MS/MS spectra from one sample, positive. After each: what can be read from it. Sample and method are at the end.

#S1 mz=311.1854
209.117 100 C12H17O3+
237.112 87 C13H17O4+ (C4H10O lost)
210.121 17
57.070 15 C4H9+
255.123 14 C13H19O5+ (C4H8 lost)
153.055 13 C8H9O3+
248.900 10
90.977 6
293.175 6 C17H25O4+ (H2O lost)
123.042 6
125.135 6
152.029 6
74.970 5
95.086 5 C7H11+
66.016 4
What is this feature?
Tentative composition C17H27O5+. Elutes at 4.5 min.

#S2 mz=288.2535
106.086 100 C4H12NO2+
90.977 81
88.076 53 C4H10NO+
220.935 22
227.201 19 C14H27O2+ (C2H7NO lost)
288.254 16 C16H34NO3+ (precursor)
70.065 6 C4H8N+
107.090 6
270.243 4 C16H32NO2+ (H2O lost)
175.112 4
91.891 3
228.205 3
215.143 3
160.990 3
133.101 2
95.086 2
51.984 2
Identity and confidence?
[M+H]+ of C16H33NO3: Lauryl diethanolamide, CCCCCCCCCCCC(=O)N(CCO)CCO, or an isomer much like it. Class: Fatty Acyls. Elutes at 4.8 min.
Chance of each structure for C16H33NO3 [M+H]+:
  0.95 Lauryl diethanolamide, CCCCCCCCCCCC(=O)N(CCO)CCO
  0.05 none of these

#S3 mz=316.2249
316.225 100 C18H31NNaO2+ (precursor)
83.086 13 C6H11+
106.087 8 C4H12NO2+
97.065 7 C6H9O+
88.076 7 C4H10NO+
175.158 7
300.096 7
121.102 6 C9H13+
93.115 6
90.977 6
208.821 5
125.169 5
Identity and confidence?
The ion is C18H31NNaO2+. This ion alone may not settle the call. Elutes at 4.9 min.

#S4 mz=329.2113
187.112 100 C13H15O+
329.210 15 C21H29O3+ (precursor)
269.190 13 C19H25O+ (C2H4O2 lost)
90.977 13
188.116 10
80.948 10
213.127 10 C15H17O+
231.187 7
248.973 6
What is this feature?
Likely formula C21H28O3 ([M+H]+, ion C21H29O3+). Class: Prenol lipids. Elutes at 6.0 min.
Chance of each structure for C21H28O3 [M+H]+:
  0.49 methyl 7-oxodehydroabietate, COC(=O)C1(C)CCCC2(C)c3ccc(C(C)C)cc3C(=O)CC12
  0.14 COC(=O)C1(C)CCCC2(C)c3cc(O)c(C(C)C)cc3C=CC12
  0.06 C=C(C)c1cc(O)cc2c1CCC1C(C)(C(=O)OC)CCCC21C
  0.31 none of these

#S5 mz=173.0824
92.037 100 C5H4N2+•
133.064 78 C7H7N3+•
65.026 21 C4H3N+•
147.079 14 C8H9N3+•
111.056 12
106.053 12 C6H6N2+•
173.083 11 C9H9N4+ (precursor)
132.056 10 C7H6N3+ (C2H3N lost)
134.072 9 C7H8N3+ (C2HN lost)
68.037 4
93.045 4
91.029 3
96.032 3
110.048 3
94.053 3
100.112 3
159.067 3
107.048 3
Annotation?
The ion is C9H9N4+. May be an in-source fragment. Elutes at 7.4 min.

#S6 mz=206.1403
137.083 100 C6H9N4+ (C4H7N lost)
206.141 66 C10H16N5+ (precursor)
189.114 39 C10H13N4+ (NH3 lost)
164.093 37 C7H10N5+ (C3H6 lost)
179.093 36
97.076 33 C5H9N2+
95.060 32 C5H7N2+
165.114 30 C8H13N4+ (C2H3N lost)
124.087 29 C6H10N3+ (C4H6N2 lost)
112.087 28 C5H10N3+ (C5H6N2 lost)
110.071 24 C5H8N3+ (C5H8N2 lost)
122.071 22 C6H8N3+ (C4H8N2 lost)
83.061 21 C4H7N2+
161.082 20 C8H9N4+ (C2H7N lost)
164.118 20 C9H14N3+ (CH2N2 lost)
151.098 20 C7H11N4+ (C3H5N lost)
123.092 20 C7H11N2+ (C3H5N3 lost)
166.109 19 C7H12N5+ (C3H4 lost)
What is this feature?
Tentative composition C10H16N5+. Elutes at 7.9 min.
